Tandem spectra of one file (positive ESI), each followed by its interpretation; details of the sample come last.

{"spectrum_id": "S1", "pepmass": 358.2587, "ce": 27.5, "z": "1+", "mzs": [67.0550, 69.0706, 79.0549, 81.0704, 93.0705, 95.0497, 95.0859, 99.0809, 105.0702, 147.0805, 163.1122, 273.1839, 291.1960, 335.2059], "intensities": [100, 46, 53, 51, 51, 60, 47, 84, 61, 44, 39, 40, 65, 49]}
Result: Likely formula C19H32O5 ([M+NH4]+, ion C19H36NO5+).
Peaks:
- 67.0550: C5H7+
- 69.0706: C5H9+
- 79.0549: C6H7+
- 81.0704: C6H9+
- 93.0705: C7H9+
- 95.0497: C6H7O+
- 95.0859: C7H11+
- 99.0809: C6H11O+
- 105.0702: C8H9+
- 147.0805: C10H11O+
- 163.1122: C11H15O+ loss of C8H21NO4
- 291.1960: C18H27O3+ loss of CH9NO2

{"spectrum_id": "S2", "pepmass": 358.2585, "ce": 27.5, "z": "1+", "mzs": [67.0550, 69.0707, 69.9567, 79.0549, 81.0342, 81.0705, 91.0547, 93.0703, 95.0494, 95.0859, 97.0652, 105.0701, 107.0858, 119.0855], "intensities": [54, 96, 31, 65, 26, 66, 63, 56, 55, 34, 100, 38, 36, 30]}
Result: Likely formula C19H32O5 ([M+NH4]+, ion C19H36NO5+).
Peaks:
- 67.0550: C5H7+
- 69.0707: C5H9+
- 79.0549: C6H7+
- 81.0342: C5H5O+
- 81.0705: C6H9+
- 91.0547: C7H7+
- 93.0703: C7H9+
- 95.0494: C6H7O+
- 95.0859: C7H11+
- 97.0652: C6H9O+
- 105.0701: C8H9+
- 107.0858: C8H11+
- 119.0855: C9H11+

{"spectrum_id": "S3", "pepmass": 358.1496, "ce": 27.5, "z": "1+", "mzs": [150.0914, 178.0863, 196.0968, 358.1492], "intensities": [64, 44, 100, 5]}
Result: Ion formula C16H24NO8+; adduct and structure open.
Peaks:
- 150.0914: C9H12NO+
- 178.0863: C10H12NO2+ loss of C6H12O6
- 196.0968: C10H14NO3+ loss of C6H10O5
- 358.1492: C16H24NO8+ (precursor)

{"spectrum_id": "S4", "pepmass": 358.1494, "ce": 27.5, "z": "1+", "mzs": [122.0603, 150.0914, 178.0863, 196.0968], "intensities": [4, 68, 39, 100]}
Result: Ion formula C16H24NO8+; adduct and structure open.
Peaks:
- 122.0603: C7H8NO+
- 150.0914: C9H12NO+
- 178.0863: C10H12NO2+ loss of C6H12O6
- 196.0968: C10H14NO3+ loss of C6H10O5

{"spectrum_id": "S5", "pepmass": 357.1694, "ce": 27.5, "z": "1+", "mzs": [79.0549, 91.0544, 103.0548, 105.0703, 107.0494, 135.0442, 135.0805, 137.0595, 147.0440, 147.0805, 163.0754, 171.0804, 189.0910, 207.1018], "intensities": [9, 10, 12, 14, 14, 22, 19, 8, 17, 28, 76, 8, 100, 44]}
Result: Ion formula C21H25O5+; adduct and structure open.
Peaks:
- 79.0549: C6H7+
- 91.0544: C7H7+
- 103.0548: C8H7+
- 105.0703: C8H9+
- 107.0494: C7H7O+
- 135.0442: C8H7O2+
- 135.0805: C9H11O+
- 137.0595: C8H9O2+
- 147.0440: C9H7O2+
- 147.0805: C10H11O+
- 163.0754: C10H11O2+ loss of C11H14O3
- 171.0804: C12H11O+ loss of C9H14O4
- 189.0910: C12H13O2+ loss of C9H12O3
- 207.1018: C12H15O3+ loss of C9H10O2

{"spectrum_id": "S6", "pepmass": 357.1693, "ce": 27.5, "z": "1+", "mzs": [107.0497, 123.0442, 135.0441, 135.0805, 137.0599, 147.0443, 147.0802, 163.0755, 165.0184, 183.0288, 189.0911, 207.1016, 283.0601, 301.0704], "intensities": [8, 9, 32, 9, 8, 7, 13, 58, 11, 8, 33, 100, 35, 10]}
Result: Likely formula C21H24O5 ([M+H]+, ion C21H25O5+).
Peaks:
- 107.0497: C7H7O+
- 123.0442: C7H7O2+
- 135.0441: C8H7O2+
- 135.0805: C9H11O+
- 137.0599: C8H9O2+
- 147.0443: C9H7O2+
- 147.0802: C10H11O+
- 163.0755: C10H11O2+ loss of C11H14O3
- 165.0184: C8H5O4+ loss of C13H20O
- 183.0288: C8H7O5+ loss of C13H18
- 189.0911: C12H13O2+ loss of C9H12O3
- 207.1016: C12H15O3+ loss of C9H10O2

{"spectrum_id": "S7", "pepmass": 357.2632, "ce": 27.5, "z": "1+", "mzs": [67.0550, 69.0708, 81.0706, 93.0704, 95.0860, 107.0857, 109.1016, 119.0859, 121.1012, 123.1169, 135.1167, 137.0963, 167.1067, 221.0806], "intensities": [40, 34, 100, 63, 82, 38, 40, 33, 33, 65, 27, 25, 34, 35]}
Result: Likely formula C20H36O5 ([M+H]+, ion C20H37O5+).
Peaks:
- 67.0550: C5H7+
- 69.0708: C5H9+
- 81.0706: C6H9+
- 93.0704: C7H9+
- 95.0860: C7H11+
- 107.0857: C8H11+
- 109.1016: C8H13+
- 119.0859: C9H11+
- 121.1012: C9H13+
- 123.1169: C9H15+
- 135.1167: C10H15+
- 137.0963: C9H13O+
- 167.1067: C10H15O2+ loss of C10H22O3

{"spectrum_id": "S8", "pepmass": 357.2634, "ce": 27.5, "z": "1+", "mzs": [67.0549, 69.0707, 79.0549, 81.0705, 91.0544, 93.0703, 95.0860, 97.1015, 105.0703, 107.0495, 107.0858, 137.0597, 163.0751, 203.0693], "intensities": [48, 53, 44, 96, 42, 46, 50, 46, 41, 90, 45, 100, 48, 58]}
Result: Likely formula C20H36O5 ([M+H]+, ion C20H37O5+).
Peaks:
- 67.0549: C5H7+
- 69.0707: C5H9+
- 79.0549: C6H7+
- 81.0705: C6H9+
- 91.0544: C7H7+
- 93.0703: C7H9+
- 95.0860: C7H11+
- 97.1015: C7H13+
- 105.0703: C8H9+
- 107.0495: C7H7O+
- 107.0858: C8H11+
- 137.0597: C8H9O2+
- 163.0751: C10H11O2+ loss of C10H26O3

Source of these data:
Study organism: Morus alba
Acquired on: Q Exactive
Project: Reference metabolome of Morus alba, several tissues, redundant spectra removed
